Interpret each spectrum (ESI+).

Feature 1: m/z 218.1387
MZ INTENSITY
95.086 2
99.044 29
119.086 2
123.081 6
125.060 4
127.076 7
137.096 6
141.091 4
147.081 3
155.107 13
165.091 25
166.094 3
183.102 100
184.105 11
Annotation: Ion C10H20NO4+, likely [M+NH4]+ of C10H16O4; structure open. Confidence 0.99. Elutes at 1.6 min.
Possible structures for C10H16O4 [M+NH4]+ (probability): 0.18 6,9-dioxo-decanoic acid, CC(=O)CCC(=O)CCCCC(=O)O; 0.82 something else
Fragment ions: 99.044 C5H7O2+; 123.081 C8H11O+ (C2H9NO3 lost); 127.076 C7H11O2+ (C3H9NO2 lost); 137.096 C9H13O+ (CH7NO3 lost); 141.091 C8H13O2+ (C2H7NO2 lost); 155.107 C9H15O2+ (CH5NO2 lost); 165.091 C10H13O2+ (2 H2O + NH3 lost); 183.102 C10H15O3+ (H2O + NH3 lost)

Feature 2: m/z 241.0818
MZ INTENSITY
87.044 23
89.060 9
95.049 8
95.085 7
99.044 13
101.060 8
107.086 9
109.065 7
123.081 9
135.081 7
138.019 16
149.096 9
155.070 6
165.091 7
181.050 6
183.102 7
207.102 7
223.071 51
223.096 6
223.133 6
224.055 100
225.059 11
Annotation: Ion formula C10H13N2O5+; adduct and structure open. Confidence 0.99. Elutes at 1.6 min.
Fragment ions: 87.044 C4H7O2+; 89.060 C4H9O2+; 95.049 C6H7O+; 95.085 C7H11+; 99.044 C5H7O2+; 101.060 C5H9O2+; 107.086 C8H11+; 109.065 C7H9O+; 123.081 C8H11O+; 135.081 C9H11O+; 138.019 C6H4NO3+; 155.070 C8H11O3+ (C2H2N2O2 lost); 181.050 C9H9O4+ (CH4N2O lost); 223.071 C10H11N2O4+ (H2O lost); 224.055 C10H10NO5+ (NH3 lost)

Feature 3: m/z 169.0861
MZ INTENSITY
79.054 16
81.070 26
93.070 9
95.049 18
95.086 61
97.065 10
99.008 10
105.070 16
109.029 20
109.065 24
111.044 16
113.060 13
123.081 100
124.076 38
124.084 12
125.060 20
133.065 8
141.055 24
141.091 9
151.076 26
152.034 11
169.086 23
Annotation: Ion formula C9H13O3+; adduct and structure open. Confidence 1.00. Elutes at 1.7 min.
Fragment ions: 79.054 C6H7+ (C3H6O3 lost); 81.070 C6H9+ (C3H4O3 lost); 93.070 C7H9+ (C2H4O3 lost); 95.049 C6H7O+ (C3H6O2 lost); 95.086 C7H11+ (C2H2O3 lost); 97.065 C6H9O+ (C3H4O2 lost); 99.008 C4H3O3+ (C5H10 lost); 105.070 C8H9+ (CH2O2 + H2O lost); 109.029 C6H5O2+ (C3H8O lost); 109.065 C7H9O+ (C2H4O2 lost); 111.044 C6H7O2+ (C3H6O lost); 113.060 C6H9O2+ (C3H4O lost); 123.081 C8H11O+ (CH2O2 lost); 125.060 C7H9O2+ (C2H4O lost); 133.065 C9H9O+ (2 H2O lost); 141.055 C7H9O3+ (C2H4 lost); 141.091 C8H13O2+ (CO lost); 151.076 C9H11O2+ (H2O lost); 169.086 C9H13O3+ (precursor)

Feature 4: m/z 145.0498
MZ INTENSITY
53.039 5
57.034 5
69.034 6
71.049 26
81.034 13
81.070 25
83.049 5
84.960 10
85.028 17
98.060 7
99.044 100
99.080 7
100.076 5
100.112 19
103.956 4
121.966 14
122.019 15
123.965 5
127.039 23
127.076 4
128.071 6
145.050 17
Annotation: Ion formula C6H9O4+; adduct and structure open. Confidence 1.00. Elutes at 1.7 min.
Fragment ions: 53.039 C4H5+ (C2H4O4 lost); 57.034 C3H5O+ (C3H4O3 lost); 69.034 C4H5O+ (C2H4O3 lost); 71.049 C4H7O+ (C2H2O3 lost); 81.034 C5H5O+ (CH2O2 + H2O lost); 83.049 C5H7O+ (CH2O3 lost); 85.028 C4H5O2+ (C2H4O2 lost); 99.044 C5H7O2+ (CH2O2 lost); 127.039 C6H7O3+ (H2O lost); 145.050 C6H9O4+ (precursor)

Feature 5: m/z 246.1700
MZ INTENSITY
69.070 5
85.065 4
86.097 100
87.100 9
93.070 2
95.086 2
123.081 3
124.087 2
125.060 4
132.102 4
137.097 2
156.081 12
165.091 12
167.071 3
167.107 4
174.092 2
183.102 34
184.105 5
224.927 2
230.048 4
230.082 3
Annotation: Ion formula C12H24NO4+; adduct and structure open. Class: Carboxylic acids and derivatives. Confidence 0.99. Elutes at 1.7 min.
Fragment ions: 69.070 C5H9+; 86.097 C5H12N+; 165.091 C10H13O2+ (C2H11NO2 lost); 167.107 C10H15O2+ (C2H9NO2 lost); 183.102 C10H15O3+ (C2H9NO lost)

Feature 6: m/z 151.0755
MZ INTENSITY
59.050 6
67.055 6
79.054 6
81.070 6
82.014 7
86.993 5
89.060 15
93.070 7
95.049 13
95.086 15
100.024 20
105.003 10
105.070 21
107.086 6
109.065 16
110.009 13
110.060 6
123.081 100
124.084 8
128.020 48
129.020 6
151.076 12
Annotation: Ion formula C9H11O2+; adduct and structure open. Confidence 0.96. Elutes at 1.7 min.
Fragment ions: 59.050 C3H7O+ (C6H4O lost); 67.055 C5H7+ (C4H4O2 lost); 79.054 C6H7+ (C3H4O2 lost); 81.070 C6H9+ (C3H2O2 lost); 93.070 C7H9+ (C2H2O2 lost); 95.049 C6H7O+ (C3H4O lost); 95.086 C7H11+ (C2O2 lost); 105.070 C8H9+ (CH2O2 lost); 107.086 C8H11+ (CO2 lost); 109.065 C7H9O+ (C2H2O lost); 123.081 C8H11O+ (CO lost); 151.076 C9H11O2+ (precursor)

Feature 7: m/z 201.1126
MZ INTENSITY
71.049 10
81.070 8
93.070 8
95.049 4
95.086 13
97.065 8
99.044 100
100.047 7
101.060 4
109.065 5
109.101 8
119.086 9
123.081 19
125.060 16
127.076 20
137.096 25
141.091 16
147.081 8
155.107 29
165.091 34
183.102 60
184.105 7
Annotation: Ion C10H17O4+, likely [M+H]+ of C10H16O4; structure open. Confidence 0.91. Elutes at 1.8 min.
Possible structures for C10H16O4 [M+H]+ (probability): 0.31 6,9-dioxo-decanoic acid, CC(=O)CCC(=O)CCCCC(=O)O; 0.69 something else
Fragment ions: 71.049 C4H7O+; 81.070 C6H9+; 93.070 C7H9+; 95.049 C6H7O+; 95.086 C7H11+; 97.065 C6H9O+; 99.044 C5H7O2+; 109.065 C7H9O+ (C3H8O3 lost); 109.101 C8H13+ (C2H4O4 lost); 119.086 C9H11+ (CH6O4 lost); 123.081 C8H11O+ (C2H6O3 lost); 125.060 C7H9O2+ (C3H8O2 lost); 127.076 C7H11O2+ (C3H6O2 lost); 137.096 C9H13O+ (CH2O2 + H2O lost); 141.091 C8H13O2+ (C2H4O2 lost); 147.081 C10H11O+ (3 H2O lost); 155.107 C9H15O2+ (CH2O2 lost); 165.091 C10H13O2+ (2 H2O lost); 183.102 C10H15O3+ (H2O lost)

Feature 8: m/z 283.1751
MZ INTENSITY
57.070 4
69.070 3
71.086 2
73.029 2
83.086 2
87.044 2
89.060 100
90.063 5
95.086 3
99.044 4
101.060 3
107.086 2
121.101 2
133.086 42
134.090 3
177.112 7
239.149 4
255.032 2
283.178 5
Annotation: [M+H]+ of C12H26O7. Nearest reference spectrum Hexaethylene glycol, OCCOCCOCCOCCOCCOCCO; the fit is partial, so an isomer is as likely. Class: Organooxygen compounds. Elutes at 1.8 min.
Fragment ions: 87.044 C4H7O2+; 89.060 C4H9O2+; 133.086 C6H13O3+; 177.112 C8H17O4+; 239.149 C10H23O6+ (C2H4O lost); 283.178 C12H27O7+ (precursor)

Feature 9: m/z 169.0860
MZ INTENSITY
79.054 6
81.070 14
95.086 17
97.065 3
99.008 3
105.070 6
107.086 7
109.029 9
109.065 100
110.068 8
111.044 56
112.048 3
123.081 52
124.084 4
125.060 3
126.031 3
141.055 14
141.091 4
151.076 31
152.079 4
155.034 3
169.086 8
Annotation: Ion formula C9H13O3+; adduct and structure open. Confidence 1.00. Elutes at 1.8 min.
Fragment ions: 79.054 C6H7+ (C3H6O3 lost); 81.070 C6H9+ (C3H4O3 lost); 95.086 C7H11+ (C2H2O3 lost); 105.070 C8H9+ (CH2O2 + H2O lost); 107.086 C8H11+ (CH2O3 lost); 109.029 C6H5O2+ (C3H8O lost); 109.065 C7H9O+ (C2H4O2 lost); 111.044 C6H7O2+ (C3H6O lost); 123.081 C8H11O+ (CH2O2 lost); 141.055 C7H9O3+ (C2H4 lost); 151.076 C9H11O2+ (H2O lost); 169.086 C9H13O3+ (precursor)

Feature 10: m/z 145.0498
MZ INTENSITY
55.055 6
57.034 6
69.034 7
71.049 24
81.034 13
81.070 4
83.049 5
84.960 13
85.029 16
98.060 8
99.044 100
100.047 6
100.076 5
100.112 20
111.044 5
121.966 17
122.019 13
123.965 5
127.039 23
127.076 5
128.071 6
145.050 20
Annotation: Ion formula C6H9O4+; adduct and structure open. Confidence 1.00. Elutes at 1.9 min.
Fragment ions: 55.055 C4H7+ (C2H2O4 lost); 57.034 C3H5O+ (C3H4O3 lost); 69.034 C4H5O+ (C2H4O3 lost); 71.049 C4H7O+ (C2H2O3 lost); 81.034 C5H5O+ (CH2O2 + H2O lost); 83.049 C5H7O+ (CH2O3 lost); 85.029 C4H5O2+ (C2H4O2 lost); 99.044 C5H7O2+ (CH2O2 lost); 127.039 C6H7O3+ (H2O lost); 145.050 C6H9O4+ (precursor)

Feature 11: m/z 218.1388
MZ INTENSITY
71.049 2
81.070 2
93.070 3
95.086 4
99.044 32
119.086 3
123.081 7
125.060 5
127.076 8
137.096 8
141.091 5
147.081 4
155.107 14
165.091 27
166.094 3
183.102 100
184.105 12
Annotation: Ion C10H20NO4+, likely [M+NH4]+ of C10H16O4; structure open. Confidence 0.99. Elutes at 1.9 min.
Possible structures for C10H16O4 [M+NH4]+ (probability): 0.18 6,9-dioxo-decanoic acid, CC(=O)CCC(=O)CCCCC(=O)O; 0.82 something else
Fragment ions: 99.044 C5H7O2+; 123.081 C8H11O+ (C2H9NO3 lost); 125.060 C7H9O2+ (C3H11NO2 lost); 127.076 C7H11O2+ (C3H9NO2 lost); 137.096 C9H13O+ (CH7NO3 lost); 141.091 C8H13O2+ (C2H7NO2 lost); 155.107 C9H15O2+ (CH5NO2 lost); 165.091 C10H13O2+ (2 H2O + NH3 lost); 183.102 C10H15O3+ (H2O + NH3 lost)

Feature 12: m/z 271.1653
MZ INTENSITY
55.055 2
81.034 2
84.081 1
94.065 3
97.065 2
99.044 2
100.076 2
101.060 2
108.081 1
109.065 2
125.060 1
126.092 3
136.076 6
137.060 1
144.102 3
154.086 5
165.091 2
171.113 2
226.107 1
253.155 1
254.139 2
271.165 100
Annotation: Ion formula probably C13H23N2O4+. Confidence 0.83. Elutes at 1.9 min.
Possible structures for C13H19NO4 [M+NH4]+ (probability): 0.07 CC=C(C)C(=O)OC1CCN2CC=C(C(O)O)C12; 0.05 9-Angeloylretronecine N-oxide, CC=C(C)C(=O)OCC1=CC[N+]2([O-])CCC(O)C12; 0.88 something else
Fragment ions: 55.055 C4H7+; 81.034 C5H5O+; 84.081 C5H10N+; 94.065 C6H8N+; 97.065 C6H9O+; 99.044 C5H7O2+; 100.076 C5H10NO+; 101.060 C5H9O2+; 108.081 C7H10N+; 109.065 C7H9O+; 125.060 C7H9O2+; 126.092 C7H12NO+; 136.076 C8H10NO+; 137.060 C8H9O2+; 144.102 C7H14NO2+; 154.086 C8H12NO2+; 165.091 C10H13O2+; 171.113 C8H15N2O2+; 226.107 C11H16NO4+ (C2H7N lost); 253.155 C13H21N2O3+ (H2O lost); 254.139 C13H20NO4+ (NH3 lost); 271.165 C13H23N2O4+ (precursor)

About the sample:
Organism or sample type: Homo sapiens
MS platform: Q Exactive
Study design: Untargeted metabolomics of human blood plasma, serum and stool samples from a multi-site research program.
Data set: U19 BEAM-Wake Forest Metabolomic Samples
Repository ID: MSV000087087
